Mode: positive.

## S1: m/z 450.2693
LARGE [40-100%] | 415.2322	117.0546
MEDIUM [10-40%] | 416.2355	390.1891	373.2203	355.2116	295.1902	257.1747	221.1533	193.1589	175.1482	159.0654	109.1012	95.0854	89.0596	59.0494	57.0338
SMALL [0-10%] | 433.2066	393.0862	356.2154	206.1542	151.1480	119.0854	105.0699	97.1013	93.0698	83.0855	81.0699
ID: C21H40NO9+; most likely C21H36O9 as [M+NH4]+. No structure assigned. Estimated probability 0.95. It comes off at 5.8 min.
Annotated peaks: m/z 415.2322 C21H35O8+; m/z 390.1891 C18H30O9+•; m/z 373.2203 C19H33O7+; m/z 355.2116 C19H31O6+; m/z 257.1747 C14H25O4+; m/z 221.1533 C14H21O2+; m/z 206.1542 C13H20NO+; m/z 193.1589 C13H21O+; m/z 175.1482 C13H19+; m/z 159.0654 C7H11O4+; m/z 151.1480 C11H19+; m/z 119.0854 C9H11+; m/z 117.0546 C5H9O3+; m/z 109.1012 C8H13+; m/z 105.0699 C8H9+; m/z 97.1013 C7H13+; m/z 95.0854 C7H11+; m/z 93.0698 C7H9+; m/z 89.0596 C4H9O2+; m/z 83.0855 C6H11+; m/z 81.0699 C6H9+; m/z 59.0494 C3H7O+; m/z 57.0338 C3H5O+

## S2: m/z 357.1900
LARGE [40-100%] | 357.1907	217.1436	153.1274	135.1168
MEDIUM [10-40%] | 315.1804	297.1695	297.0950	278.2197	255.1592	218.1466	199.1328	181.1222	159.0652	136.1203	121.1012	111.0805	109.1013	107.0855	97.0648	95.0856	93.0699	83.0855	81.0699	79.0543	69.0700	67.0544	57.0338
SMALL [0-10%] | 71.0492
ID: The ion is C18H29O7+. This ion alone may not settle the call. Estimated probability 0.92. It comes off at 5.9 min.
Annotated peaks: m/z 357.1907 C18H29O7+ precursor; m/z 315.1804 C16H27O6+; m/z 297.1695 C16H25O5+; m/z 255.1592 C14H23O4+; m/z 217.1436 C11H21O4+; m/z 199.1328 C11H19O3+; m/z 181.1222 C11H17O2+; m/z 159.0652 C7H11O4+; m/z 153.1274 C10H17O+; m/z 135.1168 C10H15+; m/z 121.1012 C9H13+; m/z 111.0805 C7H11O+; m/z 109.1013 C8H13+; m/z 107.0855 C8H11+; m/z 97.0648 C6H9O+; m/z 95.0856 C7H11+; m/z 93.0699 C7H9+; m/z 83.0855 C6H11+; m/z 81.0699 C6H9+; m/z 79.0543 C6H7+; m/z 71.0492 C4H7O+; m/z 69.0700 C5H9+; m/z 67.0544 C5H7+; m/z 57.0338 C3H5O+

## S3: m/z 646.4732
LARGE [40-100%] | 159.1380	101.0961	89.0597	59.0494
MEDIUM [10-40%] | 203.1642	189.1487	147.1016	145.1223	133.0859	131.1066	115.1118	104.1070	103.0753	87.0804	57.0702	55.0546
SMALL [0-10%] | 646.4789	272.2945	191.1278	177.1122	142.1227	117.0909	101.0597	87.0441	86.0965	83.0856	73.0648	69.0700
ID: C31H68NO12+; most likely C31H64O12 as [M+NH4]+. No structure assigned. Estimated probability 0.99. It comes off at 6.0 min.
Annotated peaks: m/z 646.4789 C31H68NO12+ precursor; m/z 272.2945 C17H38NO+; m/z 203.1642 C11H23O3+; m/z 191.1278 C9H19O4+; m/z 189.1487 C10H21O3+; m/z 177.1122 C8H17O4+; m/z 159.1380 C9H19O2+; m/z 147.1016 C7H15O3+; m/z 145.1223 C8H17O2+; m/z 133.0859 C6H13O3+; m/z 131.1066 C7H15O2+; m/z 117.0909 C6H13O2+; m/z 115.1118 C7H15O+; m/z 103.0753 C5H11O2+; m/z 101.0961 C6H13O+; m/z 101.0597 C5H9O2+; m/z 89.0597 C4H9O2+; m/z 87.0804 C5H11O+; m/z 87.0441 C4H7O2+; m/z 83.0856 C6H11+; m/z 73.0648 C4H9O+; m/z 69.0700 C5H9+; m/z 59.0494 C3H7O+; m/z 57.0702 C4H9+; m/z 55.0546 C4H7+

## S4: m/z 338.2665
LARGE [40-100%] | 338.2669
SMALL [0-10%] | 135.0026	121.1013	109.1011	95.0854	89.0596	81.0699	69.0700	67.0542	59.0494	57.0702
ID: The ion is C18H37NNaO3+. This ion alone may not settle the call. Estimated probability 0.98. It comes off at 6.0 min.
Annotated peaks: m/z 338.2669 C18H37NNaO3+ precursor; m/z 121.1013 C9H13+; m/z 109.1011 C8H13+; m/z 95.0854 C7H11+; m/z 81.0699 C6H9+; m/z 69.0700 C5H9+; m/z 67.0542 C5H7+; m/z 59.0494 C3H7O+; m/z 57.0702 C4H9+

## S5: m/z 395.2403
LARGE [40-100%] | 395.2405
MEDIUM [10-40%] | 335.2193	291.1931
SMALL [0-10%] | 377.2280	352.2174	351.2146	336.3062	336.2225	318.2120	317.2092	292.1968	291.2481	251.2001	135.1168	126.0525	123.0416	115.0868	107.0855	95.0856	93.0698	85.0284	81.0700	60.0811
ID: C20H36NaO6+; most likely C20H36O6 as [M+Na]+. No structure assigned. Estimated probability 0.97. It comes off at 5.9 min.
Annotated peaks: m/z 395.2405 C20H36NaO6+ precursor; m/z 377.2280 C20H34NaO5+; m/z 351.2146 C18H32NaO5+; m/z 335.2193 C18H32NaO4+; m/z 317.2092 C18H30NaO3+; m/z 291.1931 C16H28NaO3+; m/z 123.0416 C5H8NaO2+; m/z 107.0855 C8H11+; m/z 95.0856 C7H11+; m/z 85.0284 C4H5O2+; m/z 81.0700 C6H9+

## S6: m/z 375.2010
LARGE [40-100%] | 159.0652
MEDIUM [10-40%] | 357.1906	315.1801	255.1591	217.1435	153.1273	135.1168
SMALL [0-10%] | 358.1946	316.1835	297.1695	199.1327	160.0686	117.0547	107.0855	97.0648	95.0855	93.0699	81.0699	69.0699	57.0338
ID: The ion is C18H31O8+. Likely class: Glycerolipids. Estimated probability 1.00. It comes off at 5.9 min.
Annotated peaks: m/z 357.1906 C18H29O7+; m/z 315.1801 C16H27O6+; m/z 297.1695 C16H25O5+; m/z 255.1591 C14H23O4+; m/z 217.1435 C11H21O4+; m/z 199.1327 C11H19O3+; m/z 159.0652 C7H11O4+; m/z 153.1273 C10H17O+; m/z 135.1168 C10H15+; m/z 117.0547 C5H9O3+; m/z 107.0855 C8H11+; m/z 97.0648 C6H9O+; m/z 81.0699 C6H9+; m/z 69.0699 C5H9+; m/z 57.0338 C3H5O+

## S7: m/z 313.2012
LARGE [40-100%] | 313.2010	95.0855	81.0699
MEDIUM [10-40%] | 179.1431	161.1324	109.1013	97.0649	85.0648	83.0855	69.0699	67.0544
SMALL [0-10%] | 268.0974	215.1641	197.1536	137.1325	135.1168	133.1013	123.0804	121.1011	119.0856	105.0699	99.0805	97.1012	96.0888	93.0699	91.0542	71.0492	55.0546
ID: Best ion formula, uncertain: C17H29O5+. Estimated probability 0.78. It comes off at 5.9 min.
Annotated peaks: m/z 313.2010 C17H29O5+ precursor; m/z 215.1641 C12H23O3+; m/z 197.1536 C12H21O2+; m/z 179.1431 C12H19O+; m/z 161.1324 C12H17+; m/z 137.1325 C10H17+; m/z 135.1168 C10H15+; m/z 133.1013 C10H13+; m/z 123.0804 C8H11O+; m/z 121.1011 C9H13+; m/z 119.0856 C9H11+; m/z 109.1013 C8H13+; m/z 105.0699 C8H9+; m/z 99.0805 C6H11O+; m/z 97.1012 C7H13+; m/z 97.0649 C6H9O+; m/z 95.0855 C7H11+; m/z 93.0699 C7H9+; m/z 91.0542 C7H7+; m/z 85.0648 C5H9O+; m/z 83.0855 C6H11+; m/z 81.0699 C6H9+; m/z 71.0492 C4H7O+; m/z 69.0699 C5H9+; m/z 67.0544 C5H7+; m/z 55.0546 C4H7+

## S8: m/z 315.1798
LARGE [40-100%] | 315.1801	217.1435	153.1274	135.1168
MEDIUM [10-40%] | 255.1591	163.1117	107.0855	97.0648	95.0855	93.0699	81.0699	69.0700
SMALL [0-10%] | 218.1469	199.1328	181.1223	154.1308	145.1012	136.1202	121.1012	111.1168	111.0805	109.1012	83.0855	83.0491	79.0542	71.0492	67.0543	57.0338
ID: The ion is C16H27O6+. Estimated probability 0.97. It comes off at 5.9 min.
Annotated peaks: m/z 315.1801 C16H27O6+ precursor; m/z 255.1591 C14H23O4+; m/z 217.1435 C11H21O4+; m/z 199.1328 C11H19O3+; m/z 181.1223 C11H17O2+; m/z 163.1117 C11H15O+; m/z 153.1274 C10H17O+; m/z 145.1012 C11H13+; m/z 135.1168 C10H15+; m/z 121.1012 C9H13+; m/z 111.1168 C8H15+; m/z 111.0805 C7H11O+; m/z 109.1012 C8H13+; m/z 107.0855 C8H11+; m/z 97.0648 C6H9O+; m/z 95.0855 C7H11+; m/z 93.0699 C7H9+; m/z 83.0855 C6H11+; m/z 83.0491 C5H7O+; m/z 81.0699 C6H9+; m/z 79.0542 C6H7+; m/z 71.0492 C4H7O+; m/z 69.0700 C5H9+; m/z 67.0543 C5H7+; m/z 57.0338 C3H5O+

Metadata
Instrument: Q Exactive
Study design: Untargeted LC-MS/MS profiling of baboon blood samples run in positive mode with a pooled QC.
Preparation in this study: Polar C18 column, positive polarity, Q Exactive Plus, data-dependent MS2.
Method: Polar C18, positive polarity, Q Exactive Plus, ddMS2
Run type: pooled QC
Data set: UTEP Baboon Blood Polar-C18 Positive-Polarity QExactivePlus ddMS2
